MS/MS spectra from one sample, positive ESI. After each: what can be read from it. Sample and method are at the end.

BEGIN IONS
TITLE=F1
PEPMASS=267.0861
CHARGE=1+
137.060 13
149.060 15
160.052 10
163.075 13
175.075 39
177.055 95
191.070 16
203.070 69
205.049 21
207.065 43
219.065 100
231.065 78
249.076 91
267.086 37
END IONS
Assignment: C13H15O6+; most likely C13H14O6 as [M+H]+. No structure assigned. Estimated probability 0.87. Eluted at 9.3 min.
Peaks:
m/z 137.060 C8H9O2+ (C5H6O4 lost)
m/z 149.060 C9H9O2+ (C4H6O4 lost)
m/z 160.052 C10H8O2+•
m/z 163.075 C10H11O2+ (C3H4O4 lost)
m/z 175.075 C11H11O2+ (C2H4O4 lost)
m/z 177.055 C10H9O3+ (C3H6O3 lost)
m/z 191.070 C11H11O3+ (C2H4O3 lost)
m/z 203.070 C12H11O3+ (CH2O2 + H2O lost)
m/z 205.049 C11H9O4+ (C2H6O2 lost)
m/z 207.065 C11H11O4+ (C2H4O2 lost)
m/z 219.065 C12H11O4+ (CH4O2 lost)
m/z 231.065 C13H11O4+ (2 H2O lost)
m/z 249.076 C13H13O5+ (H2O lost)
m/z 267.086 C13H15O6+ (precursor)

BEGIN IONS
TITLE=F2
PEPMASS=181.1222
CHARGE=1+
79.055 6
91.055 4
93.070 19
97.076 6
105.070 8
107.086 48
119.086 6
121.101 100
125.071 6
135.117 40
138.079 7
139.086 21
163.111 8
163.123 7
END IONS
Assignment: C11H17O2+; most likely C11H16O2 as [M+H]+. No structure assigned. Estimated probability 0.90. Eluted at 9.3 min.
Peaks:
m/z 79.055 C6H7+ (C5H10O2 lost)
m/z 91.055 C7H7+ (C4H10O2 lost)
m/z 93.070 C7H9+ (C4H8O2 lost)
m/z 105.070 C8H9+ (C3H8O2 lost)
m/z 107.086 C8H11+ (C3H6O2 lost)
m/z 119.086 C9H11+ (C2H6O2 lost)
m/z 121.101 C9H13+ (C2H4O2 lost)
m/z 135.117 C10H15+ (CH2O2 lost)
m/z 163.111 C11H15O+ (H2O lost)
Structure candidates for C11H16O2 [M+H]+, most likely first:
Dihydroactinidiolide, CC1(C)CCCC2(C)OC(=O)C=C12: 10%
7-oxatricyclo[4.3.3.01,6]dodecan-8-one, O=C1CC23CCCCC2(CCC3)O1: 6%
1,2-dimethyl-5-oxatricyclo[4.4.0.02,8]decan-4-one, CC12CC(=O)OC3CC1CCC32C: 5%
none of these: 79%

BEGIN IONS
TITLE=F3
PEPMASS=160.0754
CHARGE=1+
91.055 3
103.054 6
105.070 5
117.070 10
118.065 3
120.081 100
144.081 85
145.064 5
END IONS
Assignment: Composition C10H10NO+; not identified further. Estimated probability 0.98. Eluted at 9.3 min.
Peaks:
m/z 103.054 C8H7+ (C2H3NO lost)
m/z 105.070 C8H9+ (C2HNO lost)
m/z 117.070 C9H9+ (HNCO lost)

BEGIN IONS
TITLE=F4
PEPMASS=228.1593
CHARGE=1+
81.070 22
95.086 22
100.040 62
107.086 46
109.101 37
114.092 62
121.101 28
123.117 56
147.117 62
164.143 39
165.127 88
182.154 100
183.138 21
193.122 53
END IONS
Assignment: Composition C12H22NO3+; not identified further. Estimated probability 1.00. Eluted at 9.5 min.
Peaks:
m/z 81.070 C6H9+ (C6H13NO3 lost)
m/z 95.086 C7H11+ (C5H11NO3 lost)
m/z 100.040 C4H6NO2+ (C8H16O lost)
m/z 107.086 C8H11+ (C4H11NO3 lost)
m/z 109.101 C8H13+ (C4H9NO3 lost)
m/z 114.092 C6H12NO+ (C6H10O2 lost)
m/z 121.101 C9H13+ (C3H9NO3 lost)
m/z 123.117 C9H15+ (C3H7NO3 lost)
m/z 147.117 C11H15+ (CH7NO3 lost)
m/z 164.143 C11H18N+ (CH2O2 + H2O lost)
m/z 165.127 C11H17O+ (CH5NO2 lost)
m/z 182.154 C11H20NO+ (CH2O2 lost)
m/z 183.138 C11H19O2+ (CH3NO lost)
m/z 193.122 C12H17O2+ (H2O + NH3 lost)

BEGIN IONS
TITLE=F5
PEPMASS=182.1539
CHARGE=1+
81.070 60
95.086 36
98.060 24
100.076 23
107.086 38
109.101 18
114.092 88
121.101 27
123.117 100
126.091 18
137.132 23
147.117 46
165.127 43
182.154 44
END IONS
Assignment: Composition C11H20NO+; not identified further. Estimated probability 0.99. Eluted at 9.5 min.
Peaks:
m/z 81.070 C6H9+ (C5H11NO lost)
m/z 95.086 C7H11+ (C4H9NO lost)
m/z 98.060 C5H8NO+ (C6H12 lost)
m/z 100.076 C5H10NO+ (C6H10 lost)
m/z 107.086 C8H11+ (C3H9NO lost)
m/z 109.101 C8H13+ (C3H7NO lost)
m/z 114.092 C6H12NO+ (C5H8 lost)
m/z 121.101 C9H13+ (C2H7NO lost)
m/z 123.117 C9H15+ (C2H5NO lost)
m/z 126.091 C7H12NO+ (C4H8 lost)
m/z 137.132 C10H17+ (CH3NO lost)
m/z 147.117 C11H15+ (H2O + NH3 lost)
m/z 165.127 C11H17O+ (NH3 lost)
m/z 182.154 C11H20NO+ (precursor)

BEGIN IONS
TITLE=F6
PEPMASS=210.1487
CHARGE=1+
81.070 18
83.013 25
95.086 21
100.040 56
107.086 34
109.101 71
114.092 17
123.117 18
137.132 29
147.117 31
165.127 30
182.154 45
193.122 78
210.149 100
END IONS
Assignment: Composition C12H20NO2+; not identified further. Estimated probability 0.93. Eluted at 9.5 min.
Peaks:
m/z 81.070 C6H9+ (C6H11NO2 lost)
m/z 83.013 C4H3O2+ (C8H17N lost)
m/z 95.086 C7H11+ (C5H9NO2 lost)
m/z 100.040 C4H6NO2+ (C8H14 lost)
m/z 107.086 C8H11+ (C4H9NO2 lost)
m/z 109.101 C8H13+ (C4H7NO2 lost)
m/z 114.092 C6H12NO+ (C6H8O lost)
m/z 123.117 C9H15+ (C3H5NO2 lost)
m/z 137.132 C10H17+ (C2H3NO2 lost)
m/z 147.117 C11H15+ (CH5NO2 lost)
m/z 165.127 C11H17O+ (CH3NO lost)
m/z 182.154 C11H20NO+ (CO lost)
m/z 193.122 C12H17O2+ (NH3 lost)
m/z 210.149 C12H20NO2+ (precursor)

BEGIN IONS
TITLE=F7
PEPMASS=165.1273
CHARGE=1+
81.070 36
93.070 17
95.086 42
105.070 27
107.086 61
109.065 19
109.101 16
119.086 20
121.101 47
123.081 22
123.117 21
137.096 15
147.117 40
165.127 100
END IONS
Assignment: Composition C11H17O+; not identified further. Class: Organooxygen compounds. Estimated probability 1.00. Eluted at 9.5 min.
Peaks:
m/z 81.070 C6H9+ (C5H8O lost)
m/z 93.070 C7H9+ (C4H8O lost)
m/z 95.086 C7H11+ (C4H6O lost)
m/z 105.070 C8H9+ (C3H8O lost)
m/z 107.086 C8H11+ (C3H6O lost)
m/z 109.065 C7H9O+ (C4H8 lost)
m/z 109.101 C8H13+ (C3H4O lost)
m/z 119.086 C9H11+ (C2H6O lost)
m/z 121.101 C9H13+ (C2H4O lost)
m/z 123.081 C8H11O+ (C3H6 lost)
m/z 123.117 C9H15+ (C2H2O lost)
m/z 137.096 C9H13O+ (C2H4 lost)
m/z 147.117 C11H15+ (H2O lost)
m/z 165.127 C11H17O+ (precursor)

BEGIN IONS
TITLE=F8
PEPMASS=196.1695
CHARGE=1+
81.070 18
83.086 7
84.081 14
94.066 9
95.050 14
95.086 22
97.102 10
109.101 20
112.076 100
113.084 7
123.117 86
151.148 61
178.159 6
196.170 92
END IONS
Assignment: Composition C12H22NO+; not identified further. Estimated probability 1.00. Eluted at 9.5 min.
Peaks:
m/z 81.070 C6H9+ (C6H13NO lost)
m/z 83.086 C6H11+ (C6H11NO lost)
m/z 84.081 C5H10N+ (C7H12O lost)
m/z 94.066 C6H8N+ (C6H14O lost)
m/z 95.050 C6H7O+ (C6H15N lost)
m/z 95.086 C7H11+ (C5H11NO lost)
m/z 97.102 C7H13+ (C5H9NO lost)
m/z 109.101 C8H13+ (C4H9NO lost)
m/z 112.076 C6H10NO+ (C6H12 lost)
m/z 123.117 C9H15+ (C3H7NO lost)
m/z 151.148 C11H19+ (CH3NO lost)
m/z 178.159 C12H20N+ (H2O lost)
m/z 196.170 C12H22NO+ (precursor)

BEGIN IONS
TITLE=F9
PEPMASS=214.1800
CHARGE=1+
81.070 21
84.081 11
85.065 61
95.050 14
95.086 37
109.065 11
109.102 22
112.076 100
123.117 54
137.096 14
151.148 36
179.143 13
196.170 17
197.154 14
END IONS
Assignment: Composition C12H24NO2+; not identified further. Estimated probability 0.98. Eluted at 9.5 min.
Peaks:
m/z 81.070 C6H9+ (C6H15NO2 lost)
m/z 84.081 C5H10N+ (C7H14O2 lost)
m/z 85.065 C5H9O+ (C7H15NO lost)
m/z 95.050 C6H7O+ (C6H17NO lost)
m/z 95.086 C7H11+ (C5H13NO2 lost)
m/z 109.065 C7H9O+ (C5H15NO lost)
m/z 109.102 C8H13+ (C4H11NO2 lost)
m/z 112.076 C6H10NO+ (C6H14O lost)
m/z 123.117 C9H15+ (C3H9NO2 lost)
m/z 137.096 C9H13O+ (C3H11NO lost)
m/z 151.148 C11H19+ (CH5NO2 lost)
m/z 179.143 C12H19O+ (H2O + NH3 lost)
m/z 196.170 C12H22NO+ (H2O lost)
m/z 197.154 C12H21O2+ (NH3 lost)

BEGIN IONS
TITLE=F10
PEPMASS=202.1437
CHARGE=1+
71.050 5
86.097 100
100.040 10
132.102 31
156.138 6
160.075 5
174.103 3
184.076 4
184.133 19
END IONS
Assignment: C10H20NO3+; most likely C10H19NO3 as [M+H]+. No structure assigned. Class: Carboxylic acids and derivatives. Estimated probability 0.96. Eluted at 9.6 min.
Peaks:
m/z 71.050 C4H7O+ (C6H13NO2 lost)
m/z 86.097 C5H12N+ (C5H8O3 lost)
m/z 100.040 C4H6NO2+ (C6H14O lost)
m/z 132.102 C6H14NO2+ (C4H6O lost)
m/z 156.138 C9H18NO+ (CH2O2 lost)
m/z 184.133 C10H18NO2+ (H2O lost)

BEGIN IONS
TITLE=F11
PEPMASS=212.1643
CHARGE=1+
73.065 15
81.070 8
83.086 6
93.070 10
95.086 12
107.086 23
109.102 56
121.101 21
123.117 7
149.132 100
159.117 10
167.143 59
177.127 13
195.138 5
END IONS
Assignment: Composition C12H22NO2+; not identified further. Estimated probability 1.00. Eluted at 9.6 min.
Peaks:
m/z 73.065 C4H9O+ (C8H13NO lost)
m/z 81.070 C6H9+ (C6H13NO2 lost)
m/z 83.086 C6H11+ (C6H11NO2 lost)
m/z 93.070 C7H9+ (C5H13NO2 lost)
m/z 95.086 C7H11+ (C5H11NO2 lost)
m/z 107.086 C8H11+ (C4H11NO2 lost)
m/z 109.102 C8H13+ (C4H9NO2 lost)
m/z 121.101 C9H13+ (C3H9NO2 lost)
m/z 123.117 C9H15+ (C3H7NO2 lost)
m/z 149.132 C11H17+ (CH5NO2 lost)
m/z 159.117 C12H15+ (2 H2O + NH3 lost)
m/z 167.143 C11H19O+ (CH3NO lost)
m/z 177.127 C12H17O+ (H2O + NH3 lost)
m/z 195.138 C12H19O2+ (NH3 lost)

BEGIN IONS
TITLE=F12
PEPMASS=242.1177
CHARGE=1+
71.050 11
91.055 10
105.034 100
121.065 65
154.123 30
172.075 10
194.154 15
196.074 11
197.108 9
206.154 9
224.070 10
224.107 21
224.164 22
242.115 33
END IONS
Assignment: C15H16NO2+; most likely C15H15NO2 as [M+H]+. No structure assigned. Estimated probability 0.94. Eluted at 9.6 min.
Peaks:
m/z 71.050 C4H7O+ (C11H9NO lost)
m/z 91.055 C7H7+ (C8H9NO2 lost)
m/z 105.034 C7H5O+ (C8H11NO lost)
m/z 121.065 C8H9O+ (C7H7NO lost)
m/z 172.075 C11H10NO+ (C4H6O lost)
m/z 224.107 C15H14NO+ (H2O lost)
m/z 242.115 C15H16NO2+ (precursor)
Structure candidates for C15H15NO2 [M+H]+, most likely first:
N-Benzoyltyramine, O=C(NCCc1ccc(O)cc1)c1ccccc1: 29%
N-benzoyl-2-hydroxyphenethylamine, O=C(NCCc1ccccc1O)c1ccccc1: 6%
N-[2-(3-hydroxyphenyl)ethyl]benzamide, O=C(NCCc1cccc(O)c1)c1ccccc1: 5%
none of these: 60%

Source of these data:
Mass spectrometer: Q Exactive
Study design: Streptomyces species, including clavulanic acid producers, were grown on solid media and extracted with methanol (M) or PBS. Extracts were compared by untargeted LC-MS/MS to link metabolites to biosynthetic gene clusters. Runs include overexpression and knockout strains versus wild type, several media, environmental samples, media controls and blanks.
Run type: medium control
Extract: methanol
Medium: YMS
Data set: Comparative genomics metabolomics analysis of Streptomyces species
